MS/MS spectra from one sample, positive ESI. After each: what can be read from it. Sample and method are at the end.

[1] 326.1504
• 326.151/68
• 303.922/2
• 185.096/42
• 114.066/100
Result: Best formula C18H19N3O3 as [M+H]+; not identified further. CE 15.
Annotated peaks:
- 114.066 C4H8N3O+
- 185.096 C13H13O+
- 326.151 precursor

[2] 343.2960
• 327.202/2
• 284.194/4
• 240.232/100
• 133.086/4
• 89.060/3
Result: The ion is C19H39N2O3+. Likely class: Carboxylic acids and derivatives. (p = 1.00). CE 20.
Annotated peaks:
- 240.232 C15H30NO+

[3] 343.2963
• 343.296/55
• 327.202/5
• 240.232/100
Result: The ion is C19H39N2O3+. (p = 0.98). CE 10.
Annotated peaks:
- 240.232 C15H30NO+
- 343.296 precursor

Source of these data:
Study organism: Homo sapiens
Project: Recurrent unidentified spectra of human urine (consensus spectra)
